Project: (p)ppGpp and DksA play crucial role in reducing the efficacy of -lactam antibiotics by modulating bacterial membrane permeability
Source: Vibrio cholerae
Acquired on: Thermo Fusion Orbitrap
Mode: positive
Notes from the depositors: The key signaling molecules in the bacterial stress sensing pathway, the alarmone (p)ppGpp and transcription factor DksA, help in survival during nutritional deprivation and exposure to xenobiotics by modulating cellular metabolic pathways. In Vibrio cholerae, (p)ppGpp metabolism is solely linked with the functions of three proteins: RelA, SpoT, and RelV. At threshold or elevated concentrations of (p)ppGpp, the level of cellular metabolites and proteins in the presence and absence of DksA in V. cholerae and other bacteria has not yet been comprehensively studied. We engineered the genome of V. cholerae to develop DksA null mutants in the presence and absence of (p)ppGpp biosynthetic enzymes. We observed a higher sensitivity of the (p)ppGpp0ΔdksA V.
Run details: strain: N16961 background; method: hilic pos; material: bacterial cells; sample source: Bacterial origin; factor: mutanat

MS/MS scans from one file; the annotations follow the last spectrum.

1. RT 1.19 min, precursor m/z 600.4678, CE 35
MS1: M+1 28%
strong (>30%): 89.0602 [C4H9O2+] 133.0865 [C6H13O3+]
medium (5-30%): 102.0919 583.4435 [C30H63O10+ (NH3 lost)] 57.0703 [C4H9+] 415.2559 [C18H39O10+] 177.1132 [C8H17O4+] 600.4720 [C30H66NO10+ (precursor)] 71.0860 [C5H11+] 85.1016 [C6H13+] 453.1713 257.2484 [C16H33O2+] 73.0651 [C4H9O+] 87.0444 [C4H7O2+] 216.1240 [C10H18NO4+] 301.2753 [C18H37O3+]
weak (<5%): 309.1929 298.2028 111.1173 103.0952 283.1759 112.8963 97.1018 81.0702 387.4667 553.5986 217.1267 136.9716 327.2029 123.1176 160.1962 129.1506 89.0325 161.2099
2. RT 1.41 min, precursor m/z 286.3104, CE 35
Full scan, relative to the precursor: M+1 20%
strong (>30%): 286.3115 [C18H40NO+ (precursor)]
medium (5-30%): 57.0702 [C4H9+] 230.2485 [C14H32NO+ (C4H8 lost)] 62.0604 [C2H8NO+]
weak (<5%): 71.0860 [C5H11+] 268.3011 [C18H38N+ (H2O lost)] 85.1015 [C6H13+] 58.0653 [C3H8N+] 212.2384 [C14H30N+ (C4H10O lost)] 59.0606 112.8961 114.8936
3. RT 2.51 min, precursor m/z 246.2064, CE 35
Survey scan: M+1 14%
strong (>30%): 246.2074 [C13H28NO3+ (precursor)] 146.1182 [C7H16NO2+]
medium (5-30%): 106.0868 [C4H12NO2+] 84.0813 [C5H10N+] 102.0918 [C5H12NO+] 85.0651 [C5H9O+] 114.0382 57.0702 [C4H9+]
weak (<5%): 123.1176 [C9H15+] 73.0288 113.0348 208.1679 230.8508 225.2416 169.0106 114.0193 231.0619 70.9163
4. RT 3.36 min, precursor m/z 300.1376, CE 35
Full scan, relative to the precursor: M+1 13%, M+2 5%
strong (>30%): 300.1387 [C13H22N3O3S+ (precursor)] 202.0540 [C8H12NO3S+ (C5H10N2 lost)]
medium (5-30%): 126.1154 127.1233 [C7H15N2+] 72.0811 [C4H10N+] 99.0919 [C5H11N2+] 125.1079 [C7H13N2+] 184.0433 [C8H10NO2S+] 152.1190 [C8H14N3+] 113.0058 [C5H5OS+] 98.0603 [C5H8NO+] 127.1507
weak (<5%): 148.8603 138.0730 293.3605 162.0670 [C8H8N3O+] 199.2458 68.9556
5. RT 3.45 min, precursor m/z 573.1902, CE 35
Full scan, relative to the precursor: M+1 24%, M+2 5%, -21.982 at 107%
strong (>30%): 298.0909 [C11H17NNaO7+]
medium (5-30%): 226.0694 [C8H13NNaO5+]
weak (<5%): 208.0588 113.0213
6. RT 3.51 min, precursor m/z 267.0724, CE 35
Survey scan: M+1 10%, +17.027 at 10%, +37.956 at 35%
strong (>30%): 137.0463 [C5H5N4O+]
weak (<5%): 98.9845 110.0351 119.0354
7. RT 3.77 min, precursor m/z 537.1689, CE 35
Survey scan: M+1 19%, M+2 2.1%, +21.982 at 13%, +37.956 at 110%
strong (>30%): 137.0464 [C5H5N4O+]
weak (<5%): 269.0891 299.0632 112.8961 135.1717 274.8502 337.3737 425.3635 171.9602 102.0841
8. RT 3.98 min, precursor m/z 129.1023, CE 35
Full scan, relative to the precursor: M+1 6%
strong (>30%): 129.1028 [C6H13N2O+ (precursor)]
medium (5-30%): 111.0922 [C6H11N2+ (H2O lost)] 85.0764 [C4H9N2+ (C2H4O lost)]
weak (<5%): 58.0654 [C3H8N+ (C3H5NO lost)] 121.8963 72.0368
9. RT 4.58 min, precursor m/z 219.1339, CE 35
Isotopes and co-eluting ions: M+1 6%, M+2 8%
strong (>30%): 60.0448 [C2H6NO+] 86.0967 [C5H12N+] 132.1026 [C6H14NO2+ (C3H5NO2 lost)] 74.0603 [C3H8NO+] 173.1288 [C8H17N2O2+ (CH2O2 lost)]
medium (5-30%): 146.0607 72.0811 [C4H10N+] 202.1095 136.9402 169.0634 202.0976
10. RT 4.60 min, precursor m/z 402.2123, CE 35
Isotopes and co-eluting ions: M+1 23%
strong (>30%): 202.1082 [C9H16NO4+] 402.2134 [C19H32NO8+ (precursor)] 145.0499 [C6H9O4+]
medium (5-30%): 123.1171 [C9H15+] 99.0444 [C5H7O2+] 81.0702 [C6H9+] 112.8961 102.0918 [C5H12NO+] 228.1238 [C11H18NO4+] 92.8920 101.0235 [C4H5O3+] 294.1721 [C16H24NO4+] 87.0193 62.9059
11. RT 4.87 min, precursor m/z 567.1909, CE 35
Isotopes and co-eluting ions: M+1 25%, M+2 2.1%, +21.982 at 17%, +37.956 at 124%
strong (>30%): 152.0573 [C5H6N5O+]
medium (5-30%): 284.1000
12. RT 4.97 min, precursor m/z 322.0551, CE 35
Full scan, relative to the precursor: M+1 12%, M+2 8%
strong (>30%): 322.0562 [C10H13KN5O5+ (precursor)]
medium (5-30%): 190.0134 [C5H5KN5O+] 89.0602 [C4H9O2+]
weak (<5%): 114.8934 112.8960 71.0857 [C5H11+] 127.0179 153.0196 [C7H5O4+] 82.0461 286.9476 85.8886 71.8868
13. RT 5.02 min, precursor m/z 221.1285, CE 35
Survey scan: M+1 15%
strong (>30%): 221.1292 [C12H17N2O2+ (precursor)]
medium (5-30%): 175.1234 [C11H15N2+ (CH2O2 lost)] 161.0717 [C9H9N2O+ (C3H8O lost)] 203.1183 [C12H15N2O+ (H2O lost)] 98.9760
weak (<5%): 57.9440 95.0934 72.9568
14. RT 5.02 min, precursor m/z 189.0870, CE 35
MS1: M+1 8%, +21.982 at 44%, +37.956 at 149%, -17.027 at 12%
strong (>30%): 130.0504 [C5H8NO3+ (C2H5NO lost)] 84.0449 [C4H6NO+]
medium (5-30%): 112.8960 114.8933
weak (<5%): 172.0610 [C7H10NO4+ (NH3 lost)] 101.0713 [C4H9N2O+ (C3H4O3 lost)] 129.0664 [C5H9N2O2+ (C2H4O2 lost)] 83.0607 [C4H7N2+] 86.0968 56.0498 51.0464 147.0770 [C5H11N2O3+ (C2H2O lost)] 102.0554 [C4H8NO2+ (C3H5NO2 lost)] 112.1142 54.9907 114.1403 148.0280 109.1069
15. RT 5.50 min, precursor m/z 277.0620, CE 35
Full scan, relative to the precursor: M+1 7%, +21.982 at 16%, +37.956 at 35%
strong (>30%): 277.0630 [C8H18KN2O4S+ (precursor)] 59.0496 [C3H7O+] 57.0702 [C4H9+] 85.1015 [C6H13+]
medium (5-30%): 200.0464 71.0858 [C5H11+] 253.1520 139.1524 183.7976 183.7866 207.2019
16. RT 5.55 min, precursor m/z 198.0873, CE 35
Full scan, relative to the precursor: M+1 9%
strong (>30%): 110.0718 [C5H8N3+ (C3H4O3 lost)]
medium (5-30%): 74.9312 152.0821 [C7H10N3O+ (CH2O2 lost)] 156.0772 [C6H10N3O2+ (C2H2O lost)] 95.0607 [C5H7N2+] 115.9579 93.0451 [C5H5N2+] 83.0608 [C4H7N2+] 70.9579 112.8963 189.1864 109.8625
17. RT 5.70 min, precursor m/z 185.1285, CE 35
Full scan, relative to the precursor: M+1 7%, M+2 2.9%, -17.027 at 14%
strong (>30%): 72.0812 [C4H10N+] 168.1025 [C9H14NO2+ (NH3 lost)]
medium (5-30%): 98.0966 [C6H12N+ (C3H5NO2 lost)]
weak (<5%): 126.0917 [C7H12NO+ (C2H5NO lost)] 102.9689 123.0601 97.1068 117.9485
18. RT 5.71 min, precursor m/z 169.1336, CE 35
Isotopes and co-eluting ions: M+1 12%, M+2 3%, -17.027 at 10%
strong (>30%): 110.0606 [C6H8NO+ (C3H9N lost)] 152.1076 [C9H14NO+ (NH3 lost)]
medium (5-30%): 72.0810 [C4H10N+ (C5H7NO lost)] 169.1342 [C9H17N2O+ (precursor)] 55.0545 [C4H7+] 96.0449 [C5H6NO+ (C4H11N lost)] 94.9301 82.0655 [C5H8N+ (C4H9NO lost)]
weak (<5%): 150.0049 149.9957 70.0655 [C4H8N+ (C5H9NO lost)] 149.9702 149.9787 150.0125 82.9283 142.0769

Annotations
1 (600.4678): The ion is C30H66NO10+. Likely class: Organooxygen compounds.
2 (286.3104): C18H40NO+; most likely C18H39NO as [M+H]+. No structure assigned. Likely class: Organonitrogen compounds.
3 (246.2064): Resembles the [M+H]+ spectrum of 4-Hydroxy-1-(2-hydroxyethyl)-2,2,6,6-tetramethylpiperidine (CC1(C)CC(O)CC(C)(C)N1CCO, m/z 202.1802); the precursor differs by +C2H4O. Likely C13H27NO3, observed as [M+H]+. The link is tentative.
4 (300.1376): Ion C13H22N3O3S+; neutral C13H21N3O3S, RDBE 5; structure open.
5 (573.1902): The ion is C22H34N2NaO14+. This ion alone may not settle the call. Confidence 0.92.
6 (267.0724): C10H11N4O5+; most likely C10H10N4O5 as [M+H]+. No structure assigned.
Structure candidates for C10H10N4O5 [M+H]+, most likely first: O=CC(CO)OC(C=O)n1cnc2c(=O)[nH]cnc21: 0.45; not listed: 0.55
7 (537.1689): The ion is C20H25N8O10+.
Structure candidates for C10H12N4O5 [2M+H]+, most likely first: Inosine, O=c1nc[nH]c2c1ncn2C1OC(CO)C(O)C1O: 0.30; Allopurinol riboside, OCC1OC(n2ncc3c(O)ncnc32)C(O)C1O: 0.05; not listed: 0.65
8 (129.1023): C6H13N2O+; most likely C6H12N2O as [M+H]+. No structure assigned.
9 (219.1339): C9H19N2O4+; most likely C9H18N2O4 as [M+H]+. No structure assigned. Likely class: Carboxylic acids and derivatives.
10 (402.2123): The ion is C19H32NO8+. Confidence 0.98.
11 (567.1909): The ion is C20H27N10O10+. Confidence 0.92.
Structure candidates for C10H13N5O5 [2M+H]+, most likely first: Guanosine, Nc1nc2c(ncn2C2OC(CO)C(O)C2O)c(=O)[nH]1: 0.30; Crotonoside, Nc1nc(O)nc2c1ncn2C1OC(CO)C(O)C1O: 0.03; not listed: 0.67
12 (322.0551): C10H13KN5O5+; most likely C10H13N5O5 as [M+K]+. No structure assigned. This ion alone may not settle the call. Confidence 0.91.
13 (221.1285): The ion is C12H17N2O2+.
14 (189.0870): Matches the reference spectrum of Aceglutamide. Formula C7H12N2O4, ion [M+H]+, structure CC(=O)NC(CCC(N)=O)C(=O)O. Regioisomers cannot be ruled out by MS2. Belongs to Organic acids and derivatives / Carboxylic acids and derivatives.
15 (277.0620): C8H18N2O4S, seen as [M+K]+; assigned to 4-(2-Hydroxyethyl)-1-piperazineethanesulfonic acid, O=S(=O)(O)CCN1CCN(CCO)CC1. Likely class: Diazinanes. This ion alone may not settle the call. Confidence 0.91.
16 (198.0873): Formula C8H11N3O3, ion [M+H]+. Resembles N-Acetylhistidine (CC(=O)NC(Cc1c[nH]cn1)C(=O)O) but not peak for peak; possibly an isomer.
17 (185.1285): The ion is C9H17N2O2+.
18 (169.1336): The ion is C9H17N2O+. Confidence 1.00.
